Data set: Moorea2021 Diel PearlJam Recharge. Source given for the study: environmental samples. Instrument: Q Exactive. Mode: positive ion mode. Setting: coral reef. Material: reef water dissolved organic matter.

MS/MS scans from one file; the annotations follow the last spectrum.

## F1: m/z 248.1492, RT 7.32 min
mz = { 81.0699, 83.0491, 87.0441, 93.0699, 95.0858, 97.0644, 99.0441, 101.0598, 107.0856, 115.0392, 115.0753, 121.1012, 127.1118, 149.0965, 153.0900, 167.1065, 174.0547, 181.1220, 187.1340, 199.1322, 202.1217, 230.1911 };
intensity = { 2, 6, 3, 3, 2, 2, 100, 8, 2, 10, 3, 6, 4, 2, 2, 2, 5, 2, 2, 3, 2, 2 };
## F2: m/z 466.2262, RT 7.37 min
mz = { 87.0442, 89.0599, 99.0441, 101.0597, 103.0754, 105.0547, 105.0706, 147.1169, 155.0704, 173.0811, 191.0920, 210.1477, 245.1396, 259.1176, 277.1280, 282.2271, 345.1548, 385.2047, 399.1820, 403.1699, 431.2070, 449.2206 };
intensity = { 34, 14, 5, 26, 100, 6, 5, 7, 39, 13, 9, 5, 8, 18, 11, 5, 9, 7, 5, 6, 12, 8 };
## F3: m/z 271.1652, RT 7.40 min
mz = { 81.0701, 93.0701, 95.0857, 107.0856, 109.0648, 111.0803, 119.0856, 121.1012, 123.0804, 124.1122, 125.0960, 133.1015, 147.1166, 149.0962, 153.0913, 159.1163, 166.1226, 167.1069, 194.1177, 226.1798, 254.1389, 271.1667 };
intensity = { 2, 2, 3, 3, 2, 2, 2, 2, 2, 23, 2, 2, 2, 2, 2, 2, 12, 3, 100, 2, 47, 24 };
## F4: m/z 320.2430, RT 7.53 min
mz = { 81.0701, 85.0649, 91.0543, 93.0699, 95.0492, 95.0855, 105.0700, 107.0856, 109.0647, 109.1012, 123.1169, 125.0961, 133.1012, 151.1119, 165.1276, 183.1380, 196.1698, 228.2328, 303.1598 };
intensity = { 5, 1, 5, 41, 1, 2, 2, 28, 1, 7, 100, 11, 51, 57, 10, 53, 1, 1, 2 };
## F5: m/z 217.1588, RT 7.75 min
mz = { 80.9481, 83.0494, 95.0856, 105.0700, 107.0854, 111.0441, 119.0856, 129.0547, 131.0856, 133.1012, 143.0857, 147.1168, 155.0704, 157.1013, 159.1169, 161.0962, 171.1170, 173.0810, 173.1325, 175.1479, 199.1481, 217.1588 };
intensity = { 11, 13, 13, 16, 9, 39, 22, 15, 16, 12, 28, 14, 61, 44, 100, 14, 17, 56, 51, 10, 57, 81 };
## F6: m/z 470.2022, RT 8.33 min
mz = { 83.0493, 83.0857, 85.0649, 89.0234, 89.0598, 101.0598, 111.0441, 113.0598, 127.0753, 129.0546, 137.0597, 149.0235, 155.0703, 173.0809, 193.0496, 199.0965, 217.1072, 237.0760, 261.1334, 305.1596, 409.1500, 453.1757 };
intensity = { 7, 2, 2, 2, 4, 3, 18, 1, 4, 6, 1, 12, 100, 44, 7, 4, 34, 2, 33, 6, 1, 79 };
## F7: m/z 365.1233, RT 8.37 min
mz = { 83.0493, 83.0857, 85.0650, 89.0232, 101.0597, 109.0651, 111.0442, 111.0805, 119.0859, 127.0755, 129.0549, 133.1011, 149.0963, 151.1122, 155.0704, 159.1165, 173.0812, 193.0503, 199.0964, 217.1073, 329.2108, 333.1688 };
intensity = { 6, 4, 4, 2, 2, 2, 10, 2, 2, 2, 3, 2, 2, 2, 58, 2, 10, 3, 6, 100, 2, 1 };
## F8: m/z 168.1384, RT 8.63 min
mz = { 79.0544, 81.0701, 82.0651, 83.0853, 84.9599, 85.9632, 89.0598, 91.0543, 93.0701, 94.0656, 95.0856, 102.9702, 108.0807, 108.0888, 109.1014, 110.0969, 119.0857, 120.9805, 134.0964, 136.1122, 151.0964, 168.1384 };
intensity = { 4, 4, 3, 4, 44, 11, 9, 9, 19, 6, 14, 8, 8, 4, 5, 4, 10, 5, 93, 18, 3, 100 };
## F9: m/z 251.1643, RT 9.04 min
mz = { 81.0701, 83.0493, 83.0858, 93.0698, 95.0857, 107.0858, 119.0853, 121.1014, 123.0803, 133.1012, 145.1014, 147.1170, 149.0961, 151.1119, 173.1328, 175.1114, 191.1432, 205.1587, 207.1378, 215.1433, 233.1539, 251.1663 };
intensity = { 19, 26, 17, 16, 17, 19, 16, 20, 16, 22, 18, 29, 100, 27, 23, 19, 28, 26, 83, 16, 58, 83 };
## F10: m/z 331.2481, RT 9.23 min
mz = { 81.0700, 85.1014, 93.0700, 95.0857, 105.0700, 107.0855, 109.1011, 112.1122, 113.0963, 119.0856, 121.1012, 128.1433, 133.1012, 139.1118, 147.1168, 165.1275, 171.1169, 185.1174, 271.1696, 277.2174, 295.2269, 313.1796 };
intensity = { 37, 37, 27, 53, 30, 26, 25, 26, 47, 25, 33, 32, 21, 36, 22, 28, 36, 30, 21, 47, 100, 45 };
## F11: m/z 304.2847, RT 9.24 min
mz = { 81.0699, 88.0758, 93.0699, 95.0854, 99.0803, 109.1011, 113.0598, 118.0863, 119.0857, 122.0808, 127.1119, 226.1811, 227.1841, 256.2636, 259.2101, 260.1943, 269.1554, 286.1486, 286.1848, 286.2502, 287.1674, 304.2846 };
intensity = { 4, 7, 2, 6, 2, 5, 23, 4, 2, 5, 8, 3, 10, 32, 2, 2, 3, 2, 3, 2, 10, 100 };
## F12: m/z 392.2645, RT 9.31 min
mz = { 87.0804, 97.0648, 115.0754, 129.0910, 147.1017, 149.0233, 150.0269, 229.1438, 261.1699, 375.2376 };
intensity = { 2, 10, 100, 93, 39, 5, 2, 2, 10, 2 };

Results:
F1 (248.1492): Ion C11H22NO5+, likely [M+NH4]+ of C11H18O5; structure open.
Peak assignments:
- 83.0491 C5H7O+
- 99.0441 C5H7O2+
- 101.0598 C5H9O2+
- 115.0392 C5H7O3+
- 121.1012 C9H13+
- 127.1118 C8H15O+
F2 (466.2262): Ion C20H36NO11+, likely [M+NH4]+ of C20H32O11; structure open.
Peak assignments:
- 87.0442 C4H7O2+
- 89.0599 C4H9O2+
- 99.0441 C5H7O2+
- 101.0597 C5H9O2+
- 103.0754 C5H11O2+
- 105.0547 C4H9O3+
- 105.0706 C8H9+
- 147.1169 C11H15+
- 155.0704 C8H11O3+
- 173.0811 C8H13O4+
- 191.0920 C8H15O5+
- 259.1176 C12H19O6+
- 277.1280 C12H21O7+
- 345.1548 C16H25O8+
Possible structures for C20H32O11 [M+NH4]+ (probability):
- 27% CC(O)CC(=O)OC(C)CC(=O)OC(C)CC(=O)OC(C)CC(=O)OC(C)CC(=O)O
- 73% not listed
F3 (271.1652): Ion C13H23N2O4+, likely [M+NH4]+ of C13H19NO4; structure open.
Peak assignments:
- 124.1122 C8H14N+
- 166.1226 C10H16NO+
- 194.1177 C11H16NO2+ loss of C2H7NO2
- 254.1389 C13H20NO4+ loss of NH3
- 271.1667 C13H23N2O4+ precursor
F4 (320.2430): Ion C16H34NO5+, likely [M+NH4]+ of C16H30O5; structure open.
Peak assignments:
- 81.0701 C6H9+
- 91.0543 C7H7+
- 93.0699 C7H9+
- 107.0856 C8H11+
- 109.1012 C8H13+
- 123.1169 C9H15+
- 125.0961 C8H13O+
- 133.1012 C10H13+
- 151.1119 C10H15O+
- 165.1276 C11H17O+
F5 (217.1588): The ion is C15H21O+.
Peak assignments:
- 83.0494 C5H7O+
- 95.0856 C7H11+
- 105.0700 C8H9+
- 107.0854 C8H11+
- 119.0856 C9H11+ loss of C6H10O
- 131.0856 C10H11+ loss of C5H10O
- 133.1012 C10H13+ loss of C5H8O
- 143.0857 C11H11+ loss of C4H10O
- 147.1168 C11H15+ loss of C4H6O
- 157.1013 C12H13+ loss of C3H8O
- 159.1169 C12H15+ loss of C3H6O
- 161.0962 C11H13O+ loss of C4H8
- 171.1170 C13H15+ loss of C2H6O
- 173.1325 C13H17+ loss of C2H4O
- 175.1479 C13H19+ loss of C2H2O
- 199.1481 C15H19+ loss of H2O
- 217.1588 C15H21O+ precursor
F6 (470.2022): Ion C22H32NO10+, likely [M+NH4]+ of C22H28O10; structure open. Class: Carboxylic acids and derivatives.
Peak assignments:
- 83.0493 C5H7O+
- 89.0598 C4H9O2+
- 111.0441 C6H7O2+
- 127.0753 C7H11O2+
- 129.0546 C6H9O3+
- 149.0235 C8H5O3+
- 155.0703 C8H11O3+
- 173.0809 C8H13O4+
- 193.0496 C10H9O4+
- 217.1072 C10H17O5+
- 261.1334 C12H21O6+
- 305.1596 C14H25O7+
- 453.1757 C22H29O10+ loss of NH3
Possible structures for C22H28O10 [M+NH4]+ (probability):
- 43% O=C1CCCCC(=O)OCCOCCOC(=O)c2ccccc2C(=O)OCCOCCO1
- 5% O=C1CCCCC(=O)OCCOCCOC(=O)c2cccc(c2)C(=O)OCCOCCO1
- 4% O=C1CCCCC(=O)OCCOC(=O)c2ccccc2C(=O)OCCOCCOCCO1 (in silico)
- 48% not listed
F7 (365.1233): Tentative composition C18H21O8+.
Peak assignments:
- 83.0493 C5H7O+
- 83.0857 C6H11+
- 111.0442 C6H7O2+
- 155.0704 C8H11O3+
- 173.0812 C8H13O4+
- 199.0964 C10H15O4+
- 217.1073 C10H17O5+
F8 (168.1384): The ion is C10H18NO+.
Peak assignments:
- 79.0544 C6H7+ loss of C4H11NO
- 81.0701 C6H9+ loss of C4H9NO
- 91.0543 C7H7+ loss of C3H11NO
- 93.0701 C7H9+ loss of C3H9NO
- 94.0656 C6H8N+ loss of C4H10O
- 95.0856 C7H11+ loss of C3H7NO
- 108.0807 C7H10N+ loss of C3H8O
- 109.1014 C8H13+ loss of C2H5NO
- 110.0969 C7H12N+ loss of C3H6O
- 119.0857 C9H11+ loss of CH7NO
- 134.0964 C9H12N+ loss of CH6O
- 136.1122 C9H14N+ loss of CH4O
- 168.1384 C10H18NO+ precursor
F9 (251.1643): No confident match or formula.
F10 (331.2481): Ion C18H35O5+, likely [M+H]+ of C18H34O5; structure open.
Peak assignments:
- 81.0700 C6H9+
- 85.1014 C6H13+
- 93.0700 C7H9+
- 95.0857 C7H11+
- 105.0700 C8H9+
- 107.0855 C8H11+
- 109.1011 C8H13+
- 113.0963 C7H13O+
- 119.0856 C9H11+
- 121.1012 C9H13+
- 133.1012 C10H13+
- 139.1118 C9H15O+
- 147.1168 C11H15+
- 165.1275 C11H17O+
- 171.1169 C13H15+
- 185.1174 C10H17O3+
- 277.2174 C18H29O2+ loss of 3 H2O
- 295.2269 C18H31O3+ loss of 2 H2O
F11 (304.2847): The ion is C17H38NO3+.
Peak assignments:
- 81.0699 C6H9+
- 88.0758 C4H10NO+
- 93.0699 C7H9+
- 95.0854 C7H11+
- 99.0803 C6H11O+
- 109.1011 C8H13+
- 113.0598 C6H9O2+
- 118.0863 C5H12NO2+
- 119.0857 C9H11+
- 122.0808 C4H12NO3+
- 127.1119 C8H15O+
- 256.2636 C16H34NO+ loss of CH4O2
- 304.2846 C17H38NO3+ precursor
F12 (392.2645): Ion C19H38NO7+, likely [M+NH4]+ of C19H34O7; structure open.
Peak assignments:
- 97.0648 C6H9O+
- 115.0754 C6H11O2+
- 129.0910 C7H13O2+
- 147.1017 C7H15O3+
- 149.0233 C8H5O3+
- 261.1699 C13H25O5+
